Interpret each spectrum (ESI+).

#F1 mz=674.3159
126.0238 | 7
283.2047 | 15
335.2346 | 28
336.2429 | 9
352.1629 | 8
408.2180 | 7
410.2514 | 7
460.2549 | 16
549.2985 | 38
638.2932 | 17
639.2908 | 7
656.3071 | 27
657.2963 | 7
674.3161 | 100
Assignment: Precursor ion composition C40H47F2NO4P+; no structure assigned. RT 4.5 min.
Peaks: 674.3161 = C40H47F2NO4P+ precursor; 657.2963 = C40H44F2O4P+ (loss of NH3); 656.3071 = C40H45F2NO3P+ (loss of H2O)

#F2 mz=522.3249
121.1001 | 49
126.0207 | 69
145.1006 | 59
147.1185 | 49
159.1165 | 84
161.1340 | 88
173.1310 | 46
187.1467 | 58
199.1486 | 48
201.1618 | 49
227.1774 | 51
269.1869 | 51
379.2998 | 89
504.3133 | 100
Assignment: Composition C29H48NO5S+; not identified further. RT 4.8 min.
Peaks: 504.3133 = C29H46NO4S+ (loss of H2O); 227.1774 = C17H23+; 201.1618 = C15H21+; 199.1486 = C15H19+; 187.1467 = C14H19+; 173.1310 = C13H17+; 159.1165 = C12H15+; 145.1006 = C11H13+; 126.0207 = C2H8NO3S+; 121.1001 = C9H13+

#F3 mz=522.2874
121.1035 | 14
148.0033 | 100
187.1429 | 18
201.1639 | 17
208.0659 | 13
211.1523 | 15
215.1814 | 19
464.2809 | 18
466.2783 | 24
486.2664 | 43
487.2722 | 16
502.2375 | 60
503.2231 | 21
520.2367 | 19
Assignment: Composition C26H45NNaO6S+; not identified further. RT 4.9 min.
Peaks: 215.1814 = C13H27S+; 211.1523 = C13H23S+; 201.1639 = C15H21+

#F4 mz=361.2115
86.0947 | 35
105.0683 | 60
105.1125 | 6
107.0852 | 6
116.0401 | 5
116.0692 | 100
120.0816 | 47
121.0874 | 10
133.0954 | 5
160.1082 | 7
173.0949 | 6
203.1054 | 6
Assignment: C20H29N2O4+; most likely C20H28N2O4 as [M+H]+. No structure assigned. RT 4.9 min.
Peaks: 203.1054 = C13H15O2+; 173.0949 = C12H13O+; 120.0816 = C8H10N+; 116.0692 = C5H10NO2+; 107.0852 = C8H11+

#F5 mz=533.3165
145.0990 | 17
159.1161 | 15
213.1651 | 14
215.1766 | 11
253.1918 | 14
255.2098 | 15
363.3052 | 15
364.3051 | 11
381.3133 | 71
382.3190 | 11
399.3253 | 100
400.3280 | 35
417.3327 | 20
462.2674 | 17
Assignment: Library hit: C1(O)CC2CC(O)CCC2(C)C2CC(O)C3(C)C(C(C)CCCC(C)(O)COS(=O)(=O)O)CCC3C12; C27H48O8S; [M+H]+. A positional isomer or stereoisomer could give the same spectrum. RT 5.1 min.
Peaks: 399.3253 = C24H47O2S+; 363.3052 = C24H43S+; 255.2098 = C19H27+; 159.1161 = C12H15+

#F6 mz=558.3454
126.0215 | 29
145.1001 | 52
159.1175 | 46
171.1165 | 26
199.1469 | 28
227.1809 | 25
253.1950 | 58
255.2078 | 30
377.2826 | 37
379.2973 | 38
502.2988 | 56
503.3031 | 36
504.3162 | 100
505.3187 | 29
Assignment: Level 3: related to the [M+H]+ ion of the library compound, CC(CCC(O)C(C)C(=O)NCCS(=O)(=O)O)C1CCC2C3C(O)CC4CC(O)CCC4(C)C3CC(O)C12C, with -O (-15.9949 Da). 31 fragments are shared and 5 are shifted. Ion C29H52NO7S+, neutral C29H51NO7S. Likely change: one oxygen fewer (a deoxy form). The link is tentative. RT 5.2 min.
Peaks: 504.3162 = C29H46NO4S+ (loss of 3 H2O); 503.3031 = C26H47O7S+ (loss of C3H5N); 379.2973 = C27H39O+; 377.2826 = C27H37O+; 253.1950 = C19H25+; 199.1469 = C15H19+; 171.1165 = C13H15+; 159.1175 = C12H15+; 145.1001 = C11H13+; 126.0215 = C2H8NO3S+

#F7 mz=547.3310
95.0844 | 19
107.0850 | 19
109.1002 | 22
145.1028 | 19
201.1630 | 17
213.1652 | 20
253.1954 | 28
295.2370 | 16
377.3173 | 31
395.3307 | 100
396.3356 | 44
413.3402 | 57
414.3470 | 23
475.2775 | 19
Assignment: C28H51O8S+; most likely C28H50O8S as [M+H]+. No structure assigned. RT 5.4 min.
Peaks: 395.3307 = C25H47OS+; 253.1954 = C19H25+; 201.1630 = C15H21+; 109.1002 = C8H13+; 107.0850 = C8H11+; 95.0844 = C7H11+

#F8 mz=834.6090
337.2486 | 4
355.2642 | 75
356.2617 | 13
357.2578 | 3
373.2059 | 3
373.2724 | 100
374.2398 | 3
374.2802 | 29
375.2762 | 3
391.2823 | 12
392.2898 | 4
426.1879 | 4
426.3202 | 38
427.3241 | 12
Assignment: Composition C48H84NO10+; not identified further. RT 5.4 min.
Peaks: 426.3202 = C24H44NO5+; 391.2823 = C24H39O4+; 373.2724 = C24H37O3+; 355.2642 = C24H35O2+

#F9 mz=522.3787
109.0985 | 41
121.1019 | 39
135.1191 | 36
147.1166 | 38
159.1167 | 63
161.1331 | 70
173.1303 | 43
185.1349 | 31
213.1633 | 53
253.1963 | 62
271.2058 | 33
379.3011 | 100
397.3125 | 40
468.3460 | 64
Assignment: Best ion formula, uncertain: C30H52NO6+. RT 5.4 min.
Peaks: 468.3460 = C30H46NO3+ (loss of 3 H2O); 397.3125 = C27H41O2+; 379.3011 = C27H39O+; 271.2058 = C19H27O+; 253.1963 = C19H25+; 213.1633 = C16H21+; 161.1331 = C12H17+; 159.1167 = C12H15+; 147.1166 = C11H15+; 121.1019 = C9H13+

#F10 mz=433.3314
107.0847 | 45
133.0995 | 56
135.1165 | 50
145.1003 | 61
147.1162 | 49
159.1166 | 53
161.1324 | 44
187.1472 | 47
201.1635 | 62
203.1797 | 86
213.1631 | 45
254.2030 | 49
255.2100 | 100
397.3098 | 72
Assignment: Composition C27H45O4+; not identified further. RT 5.5 min.
Peaks: 397.3098 = C27H41O2+ (loss of 2 H2O); 255.2100 = C19H27+; 213.1631 = C16H21+; 203.1797 = C15H23+; 201.1635 = C15H21+; 187.1472 = C14H19+; 161.1324 = C12H17+; 159.1166 = C12H15+; 147.1162 = C11H15+; 145.1003 = C11H13+; 135.1165 = C10H15+; 107.0847 = C8H11+

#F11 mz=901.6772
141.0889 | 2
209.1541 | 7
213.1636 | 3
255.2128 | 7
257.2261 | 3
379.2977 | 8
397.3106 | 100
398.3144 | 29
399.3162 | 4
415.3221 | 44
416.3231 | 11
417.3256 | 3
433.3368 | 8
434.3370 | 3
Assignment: Composition C54H93O10+; not identified further. RT 5.6 min.
Peaks: 415.3221 = C27H43O3+; 397.3106 = C27H41O2+; 379.2977 = C27H39O+; 209.1541 = C13H21O2+
Chance of each structure for C27H46O5 [2M+H]+: trihydroxycholestanoic acid, CC(CCCC(C)C1CCC2C3C(O)CC4CC(O)CCC4(C)C3CC(O)C12C)C(=O)O, p=30%; CCC1C(O)C2C(CC(O)C3(C)C(C(C)CC(C)C(=O)O)CCC23)C2(C)CCC(O)CC12, p=6%; CC(CCCC(C)C1CC(O)C2C3C(O)CC4CC(O)CCC4(C)C3CCC12C)C(=O)O, p=4%; something else, p=60%

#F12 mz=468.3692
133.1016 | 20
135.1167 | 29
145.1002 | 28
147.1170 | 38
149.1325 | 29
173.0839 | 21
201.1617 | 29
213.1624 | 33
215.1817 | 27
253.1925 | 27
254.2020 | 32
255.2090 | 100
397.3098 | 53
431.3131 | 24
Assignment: Composition C27H50NO5+; not identified further. Class: Steroids and steroid derivatives. RT 5.6 min.
Peaks: 397.3098 = C27H41O2+ (loss of H9NO3); 255.2090 = C19H27+; 253.1925 = C19H25+; 213.1624 = C16H21+; 201.1617 = C15H21+; 149.1325 = C11H17+; 147.1170 = C11H15+; 145.1002 = C11H13+; 135.1167 = C10H15+; 133.1016 = C10H13+

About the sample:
Sample origin: Mus musculus
Instrument: maXis
Run details: method: C18 reverse phase, ESI positive, maXis Impact HD; background: antibiotic treated (ampicillin, vancomycin, neomycin, metronidazole); treatment: gavage of phenylalanocholic, leucocholic and tyrosocholic acid mix; material: gall bladder; health: healthy; extract: methanol-water (7:3)
Title: Antibiotic Mice All Tissue
Tags: Antibiotics, Bile Acids, Mice tissue
